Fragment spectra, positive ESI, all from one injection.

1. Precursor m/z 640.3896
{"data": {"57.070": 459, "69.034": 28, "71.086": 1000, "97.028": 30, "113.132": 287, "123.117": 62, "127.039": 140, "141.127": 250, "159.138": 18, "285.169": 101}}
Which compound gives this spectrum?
C30H58NO13+; most likely C30H54O13 as [M+NH4]+. No structure assigned. Likely class: Saccharolipids. Estimated probability 0.95. RT = 1185 s.
Peaks: 285.169 = C15H25O5+; 141.127 = C9H17O+; 127.039 = C6H7O3+; 123.117 = C9H15+; 113.132 = C8H17+; 71.086 = C5H11+; 57.070 = C4H9+

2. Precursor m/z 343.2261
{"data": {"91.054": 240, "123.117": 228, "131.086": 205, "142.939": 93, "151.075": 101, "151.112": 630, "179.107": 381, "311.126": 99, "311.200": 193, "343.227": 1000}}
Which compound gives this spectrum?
Ion formula C22H31O3+; adduct and structure open. Estimated probability 0.99. RT = 1199 s.
Peaks: 343.227 = C22H31O3+ precursor; 311.200 = C21H27O2+ loss of CH4O; 179.107 = C11H15O2+; 151.112 = C10H15O+; 151.075 = C9H11O2+; 131.086 = C10H11+; 123.117 = C9H15+; 91.054 = C7H7+

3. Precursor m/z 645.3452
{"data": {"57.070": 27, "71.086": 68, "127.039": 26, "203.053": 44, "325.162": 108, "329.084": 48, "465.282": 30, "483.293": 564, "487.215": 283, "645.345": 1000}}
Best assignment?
C30H54NaO13+; most likely C30H54O13 as [M+Na]+. No structure assigned. Likely class: Saccharolipids. Estimated probability 0.99. RT = 1185 s.
Peaks: 645.345 = C30H54NaO13+ precursor; 487.215 = C21H36NaO11+; 483.293 = C24H44NaO8+; 465.282 = C24H42NaO7+; 329.084 = C12H18NaO9+; 325.162 = C15H26NaO6+; 203.053 = C6H12NaO6+; 127.039 = C6H7O3+; 71.086 = C5H11+; 57.070 = C4H9+

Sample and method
MS platform: Q Exactive HF
Setting: river, Luxembourg monitoring
Method: LC-HRMS Q Exactive HF, positive mode
Material: river surface water
Extract: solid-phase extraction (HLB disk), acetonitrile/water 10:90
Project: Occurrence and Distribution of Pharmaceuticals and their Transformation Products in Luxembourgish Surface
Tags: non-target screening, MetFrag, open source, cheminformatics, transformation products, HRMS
